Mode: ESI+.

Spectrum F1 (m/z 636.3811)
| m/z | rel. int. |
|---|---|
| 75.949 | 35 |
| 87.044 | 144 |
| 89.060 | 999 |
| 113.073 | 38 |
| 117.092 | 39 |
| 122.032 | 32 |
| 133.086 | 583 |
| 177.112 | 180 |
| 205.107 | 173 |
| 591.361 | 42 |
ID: Likely formula C27H54O15 ([M+NH4]+, ion C27H58NO15+). Likely class: Carboxylic acids and derivatives. Estimated probability 0.97. It comes off at 5.2 min.
Fragment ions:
87.044 C4H7O2+
89.060 C4H9O2+
133.086 C6H13O3+
177.112 C8H17O4+
205.107 C9H17O5+
591.361 C26H55O14+ (loss of CH3NO)
Possible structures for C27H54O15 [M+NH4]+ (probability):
O=C(O)CCOCCOCCOCCOCCOCCOCCOCCOCCOCCOCCOCCOCCO, p=18%
COC(=O)COCCOCCOCCOCCOCCOCCOCCOCCOCCOCCOCCOCCO, p=13%
O=COCCOCCOCCOCCOCCOCCOCCOCCOCCOCCOCCOCCOCCO (in silico), p=5%
not listed, p=64%

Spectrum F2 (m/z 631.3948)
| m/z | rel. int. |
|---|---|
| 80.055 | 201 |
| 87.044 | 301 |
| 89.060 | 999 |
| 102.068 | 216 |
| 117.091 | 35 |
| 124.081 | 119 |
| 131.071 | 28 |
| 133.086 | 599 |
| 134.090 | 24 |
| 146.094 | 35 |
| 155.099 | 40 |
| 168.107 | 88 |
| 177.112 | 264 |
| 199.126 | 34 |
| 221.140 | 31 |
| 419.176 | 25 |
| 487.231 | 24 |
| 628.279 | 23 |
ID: The ion is C29H59O14+. Estimated probability 0.96. It comes off at 7.3 min.
Fragment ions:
87.044 C4H7O2+
89.060 C4H9O2+
133.086 C6H13O3+
177.112 C8H17O4+

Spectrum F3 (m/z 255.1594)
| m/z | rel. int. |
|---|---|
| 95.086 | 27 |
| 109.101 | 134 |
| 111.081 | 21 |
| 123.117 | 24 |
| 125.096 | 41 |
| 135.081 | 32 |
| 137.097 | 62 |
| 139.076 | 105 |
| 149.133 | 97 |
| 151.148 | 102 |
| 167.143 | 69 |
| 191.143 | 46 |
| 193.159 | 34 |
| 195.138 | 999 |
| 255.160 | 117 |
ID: Likely formula C14H22O4 ([M+H]+, ion C14H23O4+). Estimated probability 0.91. It comes off at 8.5 min.
Fragment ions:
109.101 C8H13+
125.096 C8H13O+
137.097 C9H13O+
139.076 C8H11O2+
149.133 C11H17+
151.148 C11H19+
167.143 C11H19O+ (loss of C3H4O3)
191.143 C13H19O+ (loss of CH2O2 + H2O)
195.138 C12H19O2+ (loss of C2H4O2)
255.160 C14H23O4+ precursor

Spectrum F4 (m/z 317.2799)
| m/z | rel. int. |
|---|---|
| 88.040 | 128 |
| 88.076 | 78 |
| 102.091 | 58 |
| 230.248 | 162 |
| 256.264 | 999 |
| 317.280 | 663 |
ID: The ion is C17H37N2O3+. Estimated probability 0.97. It comes off at 8.6 min.
Fragment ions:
88.040 C3H6NO2+
88.076 C4H10NO+
102.091 C5H12NO+
230.248 C14H32NO+ (loss of C3H5NO2)
256.264 C16H34NO+ (loss of CH3NO2)
317.280 C17H37N2O3+ precursor
Possible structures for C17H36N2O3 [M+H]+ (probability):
CCCCCCCCCCCCN(CCO)CCOC(N)=O (in silico), p=11%
not listed, p=89%

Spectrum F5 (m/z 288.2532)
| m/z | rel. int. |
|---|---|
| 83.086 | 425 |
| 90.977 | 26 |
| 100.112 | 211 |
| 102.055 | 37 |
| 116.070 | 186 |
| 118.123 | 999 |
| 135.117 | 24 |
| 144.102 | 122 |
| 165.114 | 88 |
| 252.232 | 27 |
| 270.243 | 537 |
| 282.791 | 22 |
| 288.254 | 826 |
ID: Likely formula C16H33NO3 ([M+H]+, ion C16H34NO3+). Estimated probability 0.76. It comes off at 8.9 min.
Fragment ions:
83.086 C6H11+
100.112 C6H14N+
116.070 C5H10NO2+
118.123 C6H16NO+
144.102 C7H14NO2+
270.243 C16H32NO2+ (loss of H2O)
288.254 C16H34NO3+ precursor

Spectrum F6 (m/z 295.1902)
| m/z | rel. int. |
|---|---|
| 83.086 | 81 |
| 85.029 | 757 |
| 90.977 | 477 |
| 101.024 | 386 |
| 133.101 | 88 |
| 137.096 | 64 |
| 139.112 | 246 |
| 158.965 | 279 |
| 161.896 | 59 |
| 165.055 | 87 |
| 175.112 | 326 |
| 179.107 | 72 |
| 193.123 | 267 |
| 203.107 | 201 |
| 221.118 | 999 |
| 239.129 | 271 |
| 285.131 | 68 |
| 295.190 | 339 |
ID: The ion is C17H27O4+. Estimated probability 1.00. It comes off at 9.6 min.
Fragment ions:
83.086 C6H11+
85.029 C4H5O2+
101.024 C4H5O3+
133.101 C10H13+
137.096 C9H13O+
139.112 C9H15O+
165.055 C9H9O3+
175.112 C12H15O+
179.107 C11H15O2+
193.123 C12H17O2+
221.118 C13H17O3+ (loss of C4H10O)
239.129 C13H19O4+ (loss of C4H8)
295.190 C17H27O4+ precursor

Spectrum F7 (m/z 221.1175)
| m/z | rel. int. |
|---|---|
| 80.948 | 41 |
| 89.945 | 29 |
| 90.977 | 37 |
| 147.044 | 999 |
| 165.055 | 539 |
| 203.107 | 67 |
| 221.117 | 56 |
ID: Likely formula C13H16O3 ([M+H]+, ion C13H17O3+). Likely class: Cinnamic acids and derivatives. Estimated probability 0.99. It comes off at 10.0 min.
Fragment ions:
147.044 C9H7O2+ (loss of C4H10O)
165.055 C9H9O3+ (loss of C4H8)
203.107 C13H15O2+ (loss of H2O)
221.117 C13H17O3+ precursor
Possible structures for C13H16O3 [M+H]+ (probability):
3-(4-butoxyphenyl)prop-2-enoic acid, CCCCOc1ccc(C=CC(=O)O)cc1, p=23%
3-[4-(2-methylpropoxy)phenyl]prop-2-enoic acid, CC(C)COc1ccc(C=CC(=O)O)cc1, p=8%
3-(3-tert-butyl-4-hydroxyphenyl)prop-2-enoic acid, CC(C)(C)c1cc(C=CC(=O)O)ccc1O, p=3%
not listed, p=66%

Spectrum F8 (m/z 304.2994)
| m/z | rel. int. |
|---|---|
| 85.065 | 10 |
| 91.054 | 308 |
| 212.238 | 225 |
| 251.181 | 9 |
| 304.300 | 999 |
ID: The ion is C21H38N+. Likely class: Benzene and substituted derivatives. Estimated probability 0.95. It comes off at 10.2 min.
Fragment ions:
91.054 C7H7+
212.238 C14H30N+ (loss of C7H8)
304.300 C21H38N+ precursor

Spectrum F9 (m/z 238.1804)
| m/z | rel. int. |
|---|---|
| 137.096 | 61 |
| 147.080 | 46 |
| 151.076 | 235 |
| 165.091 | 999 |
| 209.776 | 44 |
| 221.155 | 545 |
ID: The ion is C14H24NO2+. Estimated probability 1.00. It comes off at 10.2 min.
Fragment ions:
137.096 C9H13O+
151.076 C9H11O2+ (loss of C5H13N)
165.091 C10H13O2+ (loss of C4H11N)
221.155 C14H21O2+ (loss of NH3)

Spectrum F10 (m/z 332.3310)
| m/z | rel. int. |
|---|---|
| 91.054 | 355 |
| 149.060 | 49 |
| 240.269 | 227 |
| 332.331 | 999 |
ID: The ion is C23H42N+. Likely class: Benzene and substituted derivatives. Estimated probability 1.00. It comes off at 10.3 min.
Fragment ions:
91.054 C7H7+
240.269 C16H34N+ (loss of C7H8)
332.331 C23H42N+ precursor

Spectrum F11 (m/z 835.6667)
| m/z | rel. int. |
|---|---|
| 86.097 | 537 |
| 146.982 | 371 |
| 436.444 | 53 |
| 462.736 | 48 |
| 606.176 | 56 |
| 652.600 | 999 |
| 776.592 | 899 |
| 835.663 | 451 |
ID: Lipid SM 42:2;O2 (C47H93N2O6P, [M+Na]+); chains and positions are not fixed. Estimated probability 0.96. It comes off at 10.3 min.
Fragment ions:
86.097 C5H12N+
776.592 C44H84NNaO6P+ (loss of C3H9N)
835.663 C47H93N2NaO6P+ precursor

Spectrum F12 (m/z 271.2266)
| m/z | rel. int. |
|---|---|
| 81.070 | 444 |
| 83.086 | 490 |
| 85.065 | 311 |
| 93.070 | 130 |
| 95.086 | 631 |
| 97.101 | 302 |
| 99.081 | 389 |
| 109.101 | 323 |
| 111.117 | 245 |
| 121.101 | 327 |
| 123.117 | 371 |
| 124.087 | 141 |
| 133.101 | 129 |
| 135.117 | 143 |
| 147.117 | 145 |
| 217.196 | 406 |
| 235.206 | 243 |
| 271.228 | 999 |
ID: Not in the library, but it fragments like 12-Hydroxy lauric acid (O=C(O)CCCCCCCCCCCO) offset by +54.0470 = +C4H6. Formula C16H30O3, [M+H]+. The scaffold is a hypothesis. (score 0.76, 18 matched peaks). It comes off at 10.3 min.
Fragment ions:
81.070 C6H9+
83.086 C6H11+
85.065 C5H9O+
93.070 C7H9+
95.086 C7H11+
97.101 C7H13+
99.081 C6H11O+
109.101 C8H13+
111.117 C8H15+
121.101 C9H13+
123.117 C9H15+
133.101 C10H13+
135.117 C10H15+
147.117 C11H15+
217.196 C16H25+ (loss of 3 H2O)
235.206 C16H27O+ (loss of 2 H2O)
271.228 C16H31O3+ precursor

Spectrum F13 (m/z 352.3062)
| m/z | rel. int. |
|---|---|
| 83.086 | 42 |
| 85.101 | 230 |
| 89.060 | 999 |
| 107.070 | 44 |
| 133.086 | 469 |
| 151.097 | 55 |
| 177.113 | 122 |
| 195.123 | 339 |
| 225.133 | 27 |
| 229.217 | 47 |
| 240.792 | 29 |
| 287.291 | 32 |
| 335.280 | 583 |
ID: Likely formula C18H38O5 ([M+NH4]+, ion C18H42NO5+). Likely class: Organooxygen compounds. Estimated probability 0.99. It comes off at 10.4 min.
Fragment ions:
83.086 C6H11+
85.101 C6H13+
107.070 C4H11O3+
151.097 C6H15O4+
195.123 C8H19O5+
335.280 C18H39O5+ (loss of NH3)
Possible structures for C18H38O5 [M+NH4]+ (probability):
2-[2-[2-(2-decoxyethoxy)ethoxy]ethoxy]ethanol, CCCCCCCCCCOCCOCCOCCOCCO, p=37%
2-[2-[2-[2-(8-methylnonoxy)ethoxy]ethoxy]ethoxy]ethanol, CC(C)CCCCCCCOCCOCCOCCOCCO, p=5%
not listed, p=58%

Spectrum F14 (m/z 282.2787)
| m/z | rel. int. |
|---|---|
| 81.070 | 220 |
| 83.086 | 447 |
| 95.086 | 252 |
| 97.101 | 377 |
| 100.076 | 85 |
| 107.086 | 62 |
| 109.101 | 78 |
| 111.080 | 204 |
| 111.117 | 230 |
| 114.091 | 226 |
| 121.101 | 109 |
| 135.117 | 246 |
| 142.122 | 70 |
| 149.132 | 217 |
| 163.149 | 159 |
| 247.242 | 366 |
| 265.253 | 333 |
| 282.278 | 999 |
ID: Level 3: C18H35NO | [M+H]+ | FA 18:1 amide or isomer. Belongs to fatty acid amide. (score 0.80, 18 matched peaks). It comes off at 10.4 min.
Fragment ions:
81.070 C6H9+
83.086 C6H11+
95.086 C7H11+
97.101 C7H13+
100.076 C5H10NO+
107.086 C8H11+
109.101 C8H13+
111.080 C7H11O+
111.117 C8H15+
114.091 C6H12NO+
121.101 C9H13+
135.117 C10H15+
142.122 C8H16NO+
149.132 C11H17+
247.242 C18H31+ (loss of H2O + NH3)
265.253 C18H33O+ (loss of NH3)
282.278 C18H36NO+ precursor

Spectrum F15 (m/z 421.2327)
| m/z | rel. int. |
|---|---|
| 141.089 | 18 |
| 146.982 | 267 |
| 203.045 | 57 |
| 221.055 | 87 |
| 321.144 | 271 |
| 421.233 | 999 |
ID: Likely formula C18H39O7P ([M+Na]+, ion C18H39NaO7P+). Likely class: Organic phosphoric acids and derivatives. Estimated probability 1.00. It comes off at 10.4 min.
Fragment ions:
141.089 C6H14NaO2+
146.982 C2H5NaO4P+
203.045 C6H13NaO4P+
221.055 C6H15NaO5P+
321.144 C12H27NaO6P+
421.233 C18H39NaO7P+ precursor
Possible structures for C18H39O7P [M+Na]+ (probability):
Tri(butoxyethyl)phosphate, CCCCOCCOP(=O)(OCCOCCCC)OCCOCCCC, p=17%
not listed, p=83%

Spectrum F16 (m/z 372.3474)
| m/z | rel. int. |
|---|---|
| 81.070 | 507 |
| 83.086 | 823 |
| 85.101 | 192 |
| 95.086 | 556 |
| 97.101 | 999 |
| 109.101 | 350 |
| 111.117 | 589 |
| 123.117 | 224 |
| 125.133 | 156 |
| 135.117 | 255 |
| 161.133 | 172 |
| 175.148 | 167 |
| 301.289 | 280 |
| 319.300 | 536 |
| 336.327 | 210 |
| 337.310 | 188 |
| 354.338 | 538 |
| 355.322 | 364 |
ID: The ion is C22H46NO3+. Estimated probability 1.00. It comes off at 10.5 min.
Fragment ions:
81.070 C6H9+
83.086 C6H11+
85.101 C6H13+
95.086 C7H11+
97.101 C7H13+
109.101 C8H13+
111.117 C8H15+
123.117 C9H15+
125.133 C9H17+
135.117 C10H15+
161.133 C12H17+
175.148 C13H19+
301.289 C22H37+ (loss of H9NO3)
319.300 C22H39O+ (loss of 2 H2O + NH3)
336.327 C22H42NO+ (loss of 2 H2O)
337.310 C22H41O2+ (loss of H2O + NH3)
354.338 C22H44NO2+ (loss of H2O)
355.322 C22H43O3+ (loss of NH3)

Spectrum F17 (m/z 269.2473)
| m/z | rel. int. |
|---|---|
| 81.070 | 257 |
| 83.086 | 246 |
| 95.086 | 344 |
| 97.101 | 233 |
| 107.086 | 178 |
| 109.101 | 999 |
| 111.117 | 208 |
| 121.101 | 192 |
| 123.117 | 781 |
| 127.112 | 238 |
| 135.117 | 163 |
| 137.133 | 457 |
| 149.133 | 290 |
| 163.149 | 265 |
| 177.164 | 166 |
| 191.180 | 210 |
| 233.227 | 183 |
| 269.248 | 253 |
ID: Likely formula C17H32O2 ([M+H]+, ion C17H33O2+). Estimated probability 0.83. It comes off at 10.5 min.
Fragment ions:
81.070 C6H9+
83.086 C6H11+
95.086 C7H11+
97.101 C7H13+
107.086 C8H11+
109.101 C8H13+
111.117 C8H15+
121.101 C9H13+
123.117 C9H15+
127.112 C8H15O+
135.117 C10H15+
137.133 C10H17+
191.180 C14H23+ (loss of C3H10O2)
233.227 C17H29+ (loss of 2 H2O)
269.248 C17H33O2+ precursor

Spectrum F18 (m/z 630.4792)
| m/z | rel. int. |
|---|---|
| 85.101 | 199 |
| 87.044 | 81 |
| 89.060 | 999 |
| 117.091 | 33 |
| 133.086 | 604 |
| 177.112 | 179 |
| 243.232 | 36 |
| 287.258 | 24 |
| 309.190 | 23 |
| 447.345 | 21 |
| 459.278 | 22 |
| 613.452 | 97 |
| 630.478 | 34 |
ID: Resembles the [M+NH4]+ spectrum of Polidocanol (CCCCCCCCCCCCOCCOCCOCCOCCOCCOCCOCCOCCOCCO, m/z 600.4681); the precursor differs by +CH2O. Formula C31H64O11, [M+NH4]+. The link is tentative. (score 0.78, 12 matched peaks). It comes off at 10.5 min.
Fragment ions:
85.101 C6H13+
87.044 C4H7O2+
89.060 C4H9O2+
117.091 C6H13O2+
133.086 C6H13O3+
177.112 C8H17O4+
243.232 C15H31O2+
287.258 C17H35O3+
309.190 C14H29O7+
613.452 C31H65O11+ (loss of NH3)
630.478 C31H68NO11+ precursor

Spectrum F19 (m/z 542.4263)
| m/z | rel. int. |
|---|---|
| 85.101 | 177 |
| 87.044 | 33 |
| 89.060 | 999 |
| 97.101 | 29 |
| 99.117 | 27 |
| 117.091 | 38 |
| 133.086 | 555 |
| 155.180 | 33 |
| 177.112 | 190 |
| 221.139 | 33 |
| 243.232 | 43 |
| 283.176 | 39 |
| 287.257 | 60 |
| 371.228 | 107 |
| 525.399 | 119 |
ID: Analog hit: Polidocanol | CCCCCCCCCCCCOCCOCCOCCOCCOCCOCCOCCOCCOCCO | [M+NH4]+ | delta -58.0419 | -C3H6O. Formula C27H56O9, [M+NH4]+. The formula is firmer than the structure. It comes off at 10.6 min.
Fragment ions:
85.101 C6H13+
87.044 C4H7O2+
89.060 C4H9O2+
97.101 C7H13+
99.117 C7H15+
117.091 C6H13O2+
133.086 C6H13O3+
155.180 C11H23+
177.112 C8H17O4+
221.139 C10H21O5+
243.232 C15H31O2+
283.176 C12H27O7+
371.228 C16H35O9+
525.399 C27H57O9+ (loss of NH3)

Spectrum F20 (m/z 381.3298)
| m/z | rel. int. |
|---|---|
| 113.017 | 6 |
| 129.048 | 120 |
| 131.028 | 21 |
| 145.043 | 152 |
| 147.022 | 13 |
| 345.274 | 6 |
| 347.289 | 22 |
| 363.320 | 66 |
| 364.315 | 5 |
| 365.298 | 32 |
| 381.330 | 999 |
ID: Not annotated. It comes off at 10.6 min.

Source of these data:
MS platform: Q-Exactive
Method: Q-Exactive LC-MS/MS
Run type: blank
Study: DOM Scripps Pier - 02162016
